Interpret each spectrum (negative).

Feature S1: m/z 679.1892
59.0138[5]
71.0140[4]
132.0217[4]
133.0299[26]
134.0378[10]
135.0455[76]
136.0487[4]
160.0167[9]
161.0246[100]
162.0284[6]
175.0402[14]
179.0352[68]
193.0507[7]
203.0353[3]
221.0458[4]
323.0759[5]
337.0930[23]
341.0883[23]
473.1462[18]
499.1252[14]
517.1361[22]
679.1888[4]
The ion is C31H35O17-. Collision energy 27.5.
Annotated peaks: 59.0138 C2H3O2- | 133.0299 C8H5O2- | 134.0378 C8H6O2-• | 135.0455 C8H7O2- | 161.0246 C9H5O3- | 175.0402 C10H7O3- | 179.0352 C9H7O4- | 193.0507 C10H9O4- | 337.0930 C16H17O8- | 341.0883 C15H17O9- | 473.1462 C24H25O10- | 499.1252 C25H23O11- (C6H12O6 lost) | 517.1361 C25H25O12- (C6H10O5 lost) | 679.1888 C31H35O17- (precursor)

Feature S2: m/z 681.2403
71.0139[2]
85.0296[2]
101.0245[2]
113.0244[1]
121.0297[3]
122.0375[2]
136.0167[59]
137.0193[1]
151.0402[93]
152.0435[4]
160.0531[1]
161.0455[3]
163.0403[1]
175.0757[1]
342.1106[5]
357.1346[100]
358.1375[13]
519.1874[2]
Ion C32H41O16-, likely [M-H]- of C32H42O16; structure open. Collision energy 27.5.
Candidates for C32H42O16 [M-H]-, with the chance of each: 0.20 Pinoresinol diglucoside, COc1cc(C2OCC3C(c4ccc(OC5OC(CO)C(O)C(O)C5O)c(OC)c4)OCC23)ccc1OC1OC(CO)C(O)C(O)C1O | 0.11 COc1cc(C2OCC3C(c4ccc(OC5OC(CO)C(O)C(O)C5OC5OC(CO)C(O)C(O)C5O)c(OC)c4)OCC23)ccc1O | 0.69 something else
Annotated peaks: 136.0167 C7H4O3-• | 151.0402 C8H7O3- | 357.1346 C20H21O6-

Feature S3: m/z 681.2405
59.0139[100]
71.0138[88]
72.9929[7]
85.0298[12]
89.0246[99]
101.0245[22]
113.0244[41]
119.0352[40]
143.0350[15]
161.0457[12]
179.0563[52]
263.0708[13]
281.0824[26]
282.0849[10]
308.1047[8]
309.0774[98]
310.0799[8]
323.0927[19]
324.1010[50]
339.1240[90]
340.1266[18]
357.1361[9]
Ion C32H41O16-, likely [M-H]- of C32H42O16; structure open. Collision energy 27.5.
Annotated peaks: 59.0139 C2H3O2- | 71.0138 C3H3O2- | 72.9929 C2HO3- | 85.0298 C4H5O2- | 89.0246 C3H5O3- | 101.0245 C4H5O3- | 113.0244 C5H5O3- | 119.0352 C4H7O4- | 143.0350 C6H7O4- | 161.0457 C6H9O5- | 179.0563 C6H11O6- | 281.0824 C17H13O4- | 309.0774 C18H13O5- | 323.0927 C19H15O5- | 324.1010 C19H16O5-• | 339.1240 C20H19O5- | 357.1361 C20H21O6-

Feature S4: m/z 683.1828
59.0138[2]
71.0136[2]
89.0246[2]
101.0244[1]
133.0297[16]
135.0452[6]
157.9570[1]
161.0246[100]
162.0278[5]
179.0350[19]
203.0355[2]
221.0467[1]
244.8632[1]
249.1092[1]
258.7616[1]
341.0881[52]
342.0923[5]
The ion is C30H35O18-. Collision energy 27.5.
Annotated peaks: 133.0297 C8H5O2- | 135.0452 C8H7O2- | 161.0246 C9H5O3- | 179.0350 C9H7O4- | 341.0881 C15H17O9-

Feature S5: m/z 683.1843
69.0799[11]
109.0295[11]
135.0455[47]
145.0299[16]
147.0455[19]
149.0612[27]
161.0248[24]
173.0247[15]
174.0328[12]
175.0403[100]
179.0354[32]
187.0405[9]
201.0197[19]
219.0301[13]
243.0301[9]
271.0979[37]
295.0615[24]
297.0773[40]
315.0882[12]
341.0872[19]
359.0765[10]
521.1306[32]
Ion C30H35O18-, likely [M-H]- of C30H36O18; structure open. Collision energy 27.5.
Annotated peaks: 109.0295 C6H5O2- | 135.0455 C8H7O2- | 145.0299 C9H5O2- | 147.0455 C9H7O2- | 149.0612 C9H9O2- | 161.0248 C9H5O3- | 174.0328 C10H6O3-• | 175.0403 C10H7O3- | 179.0354 C9H7O4- | 187.0405 C11H7O3- | 219.0301 C11H7O5- | 243.0301 C13H7O5- | 271.0979 C16H15O4- | 295.0615 C17H11O5- | 297.0773 C17H13O5- | 315.0882 C17H15O6- | 521.1306 C24H25O13- (C6H10O5 lost)

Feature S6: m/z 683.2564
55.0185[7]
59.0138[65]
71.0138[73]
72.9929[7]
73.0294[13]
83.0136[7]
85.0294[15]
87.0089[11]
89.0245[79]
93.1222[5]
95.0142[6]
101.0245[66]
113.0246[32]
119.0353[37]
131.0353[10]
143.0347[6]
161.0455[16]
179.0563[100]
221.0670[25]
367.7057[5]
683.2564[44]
The ion is C32H43O16-. Collision energy 27.5.
Annotated peaks: 55.0185 C3H3O- | 59.0138 C2H3O2- | 71.0138 C3H3O2- | 72.9929 C2HO3- | 73.0294 C3H5O2- | 83.0136 C4H3O2- | 85.0294 C4H5O2- | 87.0089 C3H3O3- | 89.0245 C3H5O3- | 95.0142 C5H3O2- | 101.0245 C4H5O3- | 113.0246 C5H5O3- | 119.0353 C4H7O4- | 131.0353 C5H7O4- | 143.0347 C6H7O4- | 161.0455 C6H9O5- | 179.0563 C6H11O6- | 221.0670 C8H13O7- | 683.2564 C32H43O16- (precursor)

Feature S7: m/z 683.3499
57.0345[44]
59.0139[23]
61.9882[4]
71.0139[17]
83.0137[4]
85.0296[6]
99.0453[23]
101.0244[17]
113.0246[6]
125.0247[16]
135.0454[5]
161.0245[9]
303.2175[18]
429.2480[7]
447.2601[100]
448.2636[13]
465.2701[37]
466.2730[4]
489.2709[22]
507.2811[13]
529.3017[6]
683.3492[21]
Ion formula probably C31H55O16-. Collision energy 27.5.
Annotated peaks: 57.0345 C3H5O- | 59.0139 C2H3O2- | 71.0139 C3H3O2- | 83.0137 C4H3O2- | 85.0296 C4H5O2- | 99.0453 C5H7O2- | 101.0244 C4H5O3- | 113.0246 C5H5O3- | 125.0247 C6H5O3- | 135.0454 C8H7O2- | 161.0245 C9H5O3- | 303.2175 C16H31O5- | 447.2601 C22H39O9- | 465.2701 C22H41O10- | 489.2709 C24H41O10- (C7H14O6 lost) | 507.2811 C24H43O11- (C7H12O5 lost) | 529.3017 C27H45O10- (C4H10O6 lost) | 683.3492 C31H55O16- (precursor)

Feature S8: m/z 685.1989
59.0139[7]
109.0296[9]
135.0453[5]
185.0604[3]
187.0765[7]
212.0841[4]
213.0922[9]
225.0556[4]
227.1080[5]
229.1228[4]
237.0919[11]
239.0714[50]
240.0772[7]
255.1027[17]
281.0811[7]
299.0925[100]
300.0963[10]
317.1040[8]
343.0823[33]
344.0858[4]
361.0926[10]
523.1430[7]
Ion C30H37O18-, likely [M-H]- of C30H38O18; structure open. Collision energy 27.5.
Annotated peaks: 59.0139 C2H3O2- | 109.0296 C6H5O2- | 135.0453 C8H7O2- | 187.0765 C12H11O2- | 213.0922 C14H13O2- | 227.1080 C15H15O2- | 237.0919 C16H13O2- | 239.0714 C15H11O3- | 255.1027 C16H15O3- | 299.0925 C17H15O5- | 317.1040 C17H17O6- | 343.0823 C18H15O7- | 361.0926 C18H17O8-

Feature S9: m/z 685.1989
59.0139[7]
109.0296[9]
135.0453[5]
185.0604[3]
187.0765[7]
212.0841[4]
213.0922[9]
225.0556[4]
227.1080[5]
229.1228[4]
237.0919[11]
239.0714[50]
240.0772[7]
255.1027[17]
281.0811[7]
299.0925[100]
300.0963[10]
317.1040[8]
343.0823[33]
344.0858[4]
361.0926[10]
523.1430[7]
Ion C30H37O18-, likely [M-H]- of C30H38O18; structure open. Collision energy 27.5.
Annotated peaks: 59.0139 C2H3O2- | 109.0296 C6H5O2- | 135.0453 C8H7O2- | 187.0765 C12H11O2- | 213.0922 C14H13O2- | 227.1080 C15H15O2- | 237.0919 C16H13O2- | 239.0714 C15H11O3- | 255.1027 C16H15O3- | 299.0925 C17H15O5- | 317.1040 C17H17O6- | 343.0823 C18H15O7- | 361.0926 C18H17O8-

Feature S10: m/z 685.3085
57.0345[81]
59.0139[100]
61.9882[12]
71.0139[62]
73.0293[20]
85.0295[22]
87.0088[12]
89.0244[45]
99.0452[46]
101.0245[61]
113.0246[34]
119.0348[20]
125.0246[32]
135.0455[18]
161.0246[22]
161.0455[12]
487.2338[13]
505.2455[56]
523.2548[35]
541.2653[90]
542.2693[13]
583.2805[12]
The ion is C33H49O15-. Collision energy 27.5.
Annotated peaks: 57.0345 C3H5O- | 59.0139 C2H3O2- | 71.0139 C3H3O2- | 73.0293 C3H5O2- | 85.0295 C4H5O2- | 87.0088 C3H3O3- | 89.0244 C3H5O3- | 99.0452 C5H7O2- | 101.0245 C4H5O3- | 113.0246 C5H5O3- | 119.0348 C4H7O4- | 125.0246 C6H5O3- | 135.0455 C8H7O2- | 161.0246 C9H5O3- | 161.0455 C6H9O5- | 487.2338 C27H35O8- (C6H14O7 lost) | 505.2455 C27H37O9- (C6H12O6 lost) | 523.2548 C27H39O10- (C6H10O5 lost) | 541.2653 C27H41O11- (C6H8O4 lost)

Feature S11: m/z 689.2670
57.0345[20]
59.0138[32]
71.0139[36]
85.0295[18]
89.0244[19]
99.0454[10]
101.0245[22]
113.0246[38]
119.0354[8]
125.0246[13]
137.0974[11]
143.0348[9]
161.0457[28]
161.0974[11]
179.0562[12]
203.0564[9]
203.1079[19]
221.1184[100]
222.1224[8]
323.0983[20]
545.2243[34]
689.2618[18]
The ion is C31H45O17-. Collision energy 27.5.
Annotated peaks: 57.0345 C3H5O- | 59.0138 C2H3O2- | 71.0139 C3H3O2- | 85.0295 C4H5O2- | 89.0244 C3H5O3- | 99.0454 C5H7O2- | 101.0245 C4H5O3- | 113.0246 C5H5O3- | 119.0354 C4H7O4- | 125.0246 C6H5O3- | 137.0974 C9H13O- | 143.0348 C6H7O4- | 161.0457 C6H9O5- | 161.0974 C11H13O- | 179.0562 C6H11O6- | 203.0564 C8H11O6- | 203.1079 C13H15O2- | 221.1184 C13H17O3- | 323.0983 C12H19O10- | 545.2243 C25H37O13- (C6H8O4 lost) | 689.2618 C31H45O17- (precursor)

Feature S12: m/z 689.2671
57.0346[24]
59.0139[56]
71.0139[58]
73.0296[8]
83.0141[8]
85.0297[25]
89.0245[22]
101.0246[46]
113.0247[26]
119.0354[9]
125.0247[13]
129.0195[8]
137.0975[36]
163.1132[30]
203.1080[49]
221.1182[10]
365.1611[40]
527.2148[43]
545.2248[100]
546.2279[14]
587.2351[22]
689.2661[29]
Ion C31H45O17-, likely [M-H]- of C31H46O17; structure open. Collision energy 27.5.
Annotated peaks: 57.0346 C3H5O- | 59.0139 C2H3O2- | 71.0139 C3H3O2- | 73.0296 C3H5O2- | 83.0141 C4H3O2- | 85.0297 C4H5O2- | 89.0245 C3H5O3- | 101.0246 C4H5O3- | 113.0247 C5H5O3- | 119.0354 C4H7O4- | 125.0247 C6H5O3- | 129.0195 C5H5O4- | 137.0975 C9H13O- | 163.1132 C11H15O- | 203.1080 C13H15O2- | 221.1182 C13H17O3- | 365.1611 C19H25O7- | 527.2148 C25H35O12- (C6H10O5 lost) | 545.2248 C25H37O13- (C6H8O4 lost) | 587.2351 C27H39O14- (C4H6O3 lost) | 689.2661 C31H45O17- (precursor)

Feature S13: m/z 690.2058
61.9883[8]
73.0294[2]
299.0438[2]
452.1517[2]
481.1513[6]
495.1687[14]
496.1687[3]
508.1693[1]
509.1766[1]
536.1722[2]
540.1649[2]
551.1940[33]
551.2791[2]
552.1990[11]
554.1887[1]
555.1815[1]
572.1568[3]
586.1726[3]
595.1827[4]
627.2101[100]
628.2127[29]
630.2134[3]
No annotation. Collision energy 27.5.

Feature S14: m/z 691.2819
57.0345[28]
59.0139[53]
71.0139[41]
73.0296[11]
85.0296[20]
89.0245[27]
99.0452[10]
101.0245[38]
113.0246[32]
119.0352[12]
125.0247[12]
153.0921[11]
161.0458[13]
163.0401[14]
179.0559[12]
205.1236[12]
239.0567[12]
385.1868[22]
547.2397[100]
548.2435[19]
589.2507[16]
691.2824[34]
Ion C31H47O17-, likely [M-H]- of C31H48O17; structure open. Collision energy 27.5.
Annotated peaks: 57.0345 C3H5O- | 59.0139 C2H3O2- | 71.0139 C3H3O2- | 73.0296 C3H5O2- | 85.0296 C4H5O2- | 89.0245 C3H5O3- | 99.0452 C5H7O2- | 101.0245 C4H5O3- | 113.0246 C5H5O3- | 119.0352 C4H7O4- | 125.0247 C6H5O3- | 153.0921 C9H13O2- | 161.0458 C6H9O5- | 163.0401 C9H7O3- | 179.0559 C6H11O6- | 205.1236 C13H17O2- | 239.0567 C11H11O6- | 385.1868 C19H29O8- | 547.2397 C25H39O13- (C6H8O4 lost) | 589.2507 C27H41O14- (C4H6O3 lost) | 691.2824 C31H47O17- (precursor)

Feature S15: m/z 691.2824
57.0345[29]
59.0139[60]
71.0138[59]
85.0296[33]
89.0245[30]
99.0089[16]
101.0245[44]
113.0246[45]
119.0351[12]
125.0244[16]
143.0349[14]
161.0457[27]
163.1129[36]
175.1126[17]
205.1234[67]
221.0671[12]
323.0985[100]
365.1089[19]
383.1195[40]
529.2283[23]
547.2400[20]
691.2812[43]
The ion is C31H47O17-. Collision energy 27.5.
Annotated peaks: 57.0345 C3H5O- | 59.0139 C2H3O2- | 71.0138 C3H3O2- | 85.0296 C4H5O2- | 89.0245 C3H5O3- | 99.0089 C4H3O3- | 101.0245 C4H5O3- | 113.0246 C5H5O3- | 119.0351 C4H7O4- | 125.0244 C6H5O3- | 143.0349 C6H7O4- | 161.0457 C6H9O5- | 163.1129 C11H15O- | 175.1126 C12H15O- | 205.1234 C13H17O2- | 221.0671 C8H13O7- | 323.0985 C12H19O10- | 365.1089 C14H21O11- | 383.1195 C14H23O12- | 547.2400 C25H39O13- (C6H8O4 lost) | 691.2812 C31H47O17- (precursor)

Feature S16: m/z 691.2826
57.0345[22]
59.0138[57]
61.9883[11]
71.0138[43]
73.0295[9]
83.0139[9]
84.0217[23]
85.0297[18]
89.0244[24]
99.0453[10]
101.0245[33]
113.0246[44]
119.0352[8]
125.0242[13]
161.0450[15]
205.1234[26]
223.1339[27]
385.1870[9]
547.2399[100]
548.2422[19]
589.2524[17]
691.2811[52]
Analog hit: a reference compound | C=CC(C)(CCC=C(C)C(=O)OC)OC1OC(COC(=O)CC(C)(O)CC(=O)O)C(OC2OC(CO)C(O)C(O)C2O)C(O)C1O | [M-H]- | delta +26.0157 | +C2H2. Formula C31H48O17, [M-H]-. Treat the relationship as a lead only. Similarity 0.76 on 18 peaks. Collision energy 27.5.
Annotated peaks: 57.0345 C3H5O- | 59.0138 C2H3O2- | 71.0138 C3H3O2- | 73.0295 C3H5O2- | 83.0139 C4H3O2- | 85.0297 C4H5O2- | 89.0244 C3H5O3- | 99.0453 C5H7O2- | 101.0245 C4H5O3- | 113.0246 C5H5O3- | 119.0352 C4H7O4- | 125.0242 C6H5O3- | 161.0450 C6H9O5- | 223.1339 C13H19O3- | 547.2399 C25H39O13- (C6H8O4 lost) | 691.2811 C31H47O17- (precursor)

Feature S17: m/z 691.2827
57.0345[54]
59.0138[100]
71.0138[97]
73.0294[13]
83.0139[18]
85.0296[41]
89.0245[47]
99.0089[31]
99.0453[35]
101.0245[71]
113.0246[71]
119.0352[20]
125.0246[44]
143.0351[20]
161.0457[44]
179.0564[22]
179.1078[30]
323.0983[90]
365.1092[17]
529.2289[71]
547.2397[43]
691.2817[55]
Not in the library, but it fragments like a known compound (C=CC(C)(CCC=C(C)C(=O)OC)OC1OC(COC(=O)CC(C)(O)CC(=O)O)C(OC2OC(CO)C(O)C(O)C2O)C(O)C1O) offset by +26.0157 = +C2H2. So [M-H]- of C31H48O17. The link is tentative. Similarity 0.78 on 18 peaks. Collision energy 27.5.
Annotated peaks: 57.0345 C3H5O- | 59.0138 C2H3O2- | 71.0138 C3H3O2- | 73.0294 C3H5O2- | 83.0139 C4H3O2- | 85.0296 C4H5O2- | 89.0245 C3H5O3- | 99.0453 C5H7O2- | 101.0245 C4H5O3- | 113.0246 C5H5O3- | 119.0352 C4H7O4- | 125.0246 C6H5O3- | 143.0351 C6H7O4- | 161.0457 C6H9O5- | 179.0564 C6H11O6- | 547.2397 C25H39O13- (C6H8O4 lost) | 691.2817 C31H47O17- (precursor)

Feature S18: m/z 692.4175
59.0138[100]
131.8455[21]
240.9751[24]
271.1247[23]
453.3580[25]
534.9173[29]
Not annotated. Collision energy 27.5.

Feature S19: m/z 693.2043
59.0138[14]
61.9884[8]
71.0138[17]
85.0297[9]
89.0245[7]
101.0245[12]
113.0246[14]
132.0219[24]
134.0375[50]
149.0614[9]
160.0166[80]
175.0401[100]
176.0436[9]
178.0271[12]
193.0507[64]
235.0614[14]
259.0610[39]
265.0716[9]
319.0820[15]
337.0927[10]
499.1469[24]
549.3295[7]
The ion is C32H37O17-. Collision energy 27.5.
Annotated peaks: 59.0138 C2H3O2- | 71.0138 C3H3O2- | 85.0297 C4H5O2- | 89.0245 C3H5O3- | 101.0245 C4H5O3- | 113.0246 C5H5O3- | 134.0375 C8H6O2-• | 149.0614 C9H9O2- | 175.0401 C10H7O3- | 178.0271 C9H6O4-• | 193.0507 C10H9O4- | 235.0614 C12H11O5- | 259.0610 C14H11O5- | 265.0716 C13H13O6- | 319.0820 C16H15O7- | 337.0927 C16H17O8- | 499.1469 C22H27O13- (C10H10O4 lost)

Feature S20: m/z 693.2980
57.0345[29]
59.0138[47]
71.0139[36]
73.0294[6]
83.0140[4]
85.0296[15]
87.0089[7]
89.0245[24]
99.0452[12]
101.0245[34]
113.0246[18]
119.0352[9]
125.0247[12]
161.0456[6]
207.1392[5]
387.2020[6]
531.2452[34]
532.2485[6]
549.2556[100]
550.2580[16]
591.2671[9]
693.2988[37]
Level 3: related to the [M-H]- ion of a known compound, C=CC(C)(CCC=C(C)C(=O)OC)OC1OC(COC(=O)CC(C)(O)CC(=O)O)C(OC2OC(CO)C(O)C(O)C2O)C(O)C1O, with +C2H4 (+28.0313 Da). Ion C31H49O17-, neutral C31H50O17. The scaffold is a hypothesis. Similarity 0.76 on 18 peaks. Collision energy 27.5.
Annotated peaks: 57.0345 C3H5O- | 59.0138 C2H3O2- | 71.0139 C3H3O2- | 73.0294 C3H5O2- | 83.0140 C4H3O2- | 85.0296 C4H5O2- | 87.0089 C3H3O3- | 89.0245 C3H5O3- | 99.0452 C5H7O2- | 101.0245 C4H5O3- | 113.0246 C5H5O3- | 119.0352 C4H7O4- | 125.0247 C6H5O3- | 161.0456 C6H9O5- | 549.2556 C25H41O13- (C6H8O4 lost) | 693.2988 C31H49O17- (precursor)

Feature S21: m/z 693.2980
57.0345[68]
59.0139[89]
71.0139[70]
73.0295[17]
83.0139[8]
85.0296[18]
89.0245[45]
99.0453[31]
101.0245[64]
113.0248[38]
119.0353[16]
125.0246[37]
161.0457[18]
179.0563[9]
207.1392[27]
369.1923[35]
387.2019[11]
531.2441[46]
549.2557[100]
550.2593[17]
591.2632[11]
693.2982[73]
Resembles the [M-H]- spectrum of a known compound (C=CC(C)(CCC=C(C)C(=O)OC)OC1OC(COC(=O)CC(C)(O)CC(=O)O)C(OC2OC(CO)C(O)C(O)C2O)C(O)C1O, m/z 665.2662); the precursor differs by +C2H4. Ion C31H49O17-, neutral C31H50O17. The link is tentative. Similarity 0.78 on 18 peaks. Collision energy 27.5.
Annotated peaks: 57.0345 C3H5O- | 59.0139 C2H3O2- | 71.0139 C3H3O2- | 73.0295 C3H5O2- | 83.0139 C4H3O2- | 85.0296 C4H5O2- | 89.0245 C3H5O3- | 99.0453 C5H7O2- | 101.0245 C4H5O3- | 113.0248 C5H5O3- | 119.0353 C4H7O4- | 125.0246 C6H5O3- | 161.0457 C6H9O5- | 179.0563 C6H11O6- | 549.2557 C25H41O13- (C6H8O4 lost) | 693.2982 C31H49O17- (precursor)

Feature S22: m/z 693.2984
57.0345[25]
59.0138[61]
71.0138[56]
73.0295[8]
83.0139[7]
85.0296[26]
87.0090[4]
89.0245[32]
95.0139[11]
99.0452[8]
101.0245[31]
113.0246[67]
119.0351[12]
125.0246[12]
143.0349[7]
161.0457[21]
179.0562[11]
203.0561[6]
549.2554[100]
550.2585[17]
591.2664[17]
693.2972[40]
The ion is C31H49O17-. Collision energy 27.5.
Annotated peaks: 57.0345 C3H5O- | 59.0138 C2H3O2- | 71.0138 C3H3O2- | 73.0295 C3H5O2- | 83.0139 C4H3O2- | 85.0296 C4H5O2- | 87.0090 C3H3O3- | 89.0245 C3H5O3- | 95.0139 C5H3O2- | 99.0452 C5H7O2- | 101.0245 C4H5O3- | 113.0246 C5H5O3- | 119.0351 C4H7O4- | 125.0246 C6H5O3- | 143.0349 C6H7O4- | 161.0457 C6H9O5- | 179.0562 C6H11O6- | 203.0561 C8H11O6- | 549.2554 C25H41O13- (C6H8O4 lost) | 591.2664 C27H43O14- (C4H6O3 lost) | 693.2972 C31H49O17- (precursor)

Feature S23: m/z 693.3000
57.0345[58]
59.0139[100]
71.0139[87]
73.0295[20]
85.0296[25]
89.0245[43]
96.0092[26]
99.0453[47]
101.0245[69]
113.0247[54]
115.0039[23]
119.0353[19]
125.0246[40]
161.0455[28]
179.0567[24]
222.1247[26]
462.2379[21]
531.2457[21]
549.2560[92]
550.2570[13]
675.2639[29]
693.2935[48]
Ion C31H49O17-, likely [M-H]- of C31H50O17; structure open. Collision energy 27.5.
Annotated peaks: 57.0345 C3H5O- | 59.0139 C2H3O2- | 71.0139 C3H3O2- | 73.0295 C3H5O2- | 85.0296 C4H5O2- | 89.0245 C3H5O3- | 99.0453 C5H7O2- | 101.0245 C4H5O3- | 113.0247 C5H5O3- | 115.0039 C4H3O4- | 119.0353 C4H7O4- | 125.0246 C6H5O3- | 161.0455 C6H9O5- | 179.0567 C6H11O6- | 531.2457 C25H39O12- (C6H10O5 lost) | 549.2560 C25H41O13- (C6H8O4 lost) | 693.2935 C31H49O17- (precursor)

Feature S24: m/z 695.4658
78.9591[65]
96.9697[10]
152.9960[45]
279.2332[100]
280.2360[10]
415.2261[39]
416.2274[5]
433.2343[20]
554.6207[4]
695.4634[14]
Fragments are those of a phosphatidic acid. Mass fits PA 18:2_18:2, C39H69O8P, as [M-H]-. Collision energy 27.5.
Annotated peaks: 78.9591 O3P- | 96.9697 H2O4P- | 152.9960 C3H6O5P- | 279.2332 C18H31O2- | 415.2261 C21H36O6P- | 695.4634 C39H68O8P- (precursor)

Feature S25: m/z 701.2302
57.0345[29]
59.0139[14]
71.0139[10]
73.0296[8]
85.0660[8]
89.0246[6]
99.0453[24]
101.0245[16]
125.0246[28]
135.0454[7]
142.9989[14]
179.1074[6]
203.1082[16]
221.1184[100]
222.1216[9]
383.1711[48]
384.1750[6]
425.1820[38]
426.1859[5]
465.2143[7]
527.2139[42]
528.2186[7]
The ion is C31H41O18-. Collision energy 27.5.
Annotated peaks: 57.0345 C3H5O- | 59.0139 C2H3O2- | 71.0139 C3H3O2- | 73.0296 C3H5O2- | 85.0660 C5H9O- | 89.0246 C3H5O3- | 99.0453 C5H7O2- | 101.0245 C4H5O3- | 125.0246 C6H5O3- | 135.0454 C8H7O2- | 142.9989 C5H3O5- | 179.1074 C11H15O2- | 203.1082 C13H15O2- | 221.1184 C13H17O3- | 383.1711 C19H27O8- | 425.1820 C21H29O9- | 465.2143 C24H33O9- | 527.2139 C25H35O12- (C6H6O6 lost)
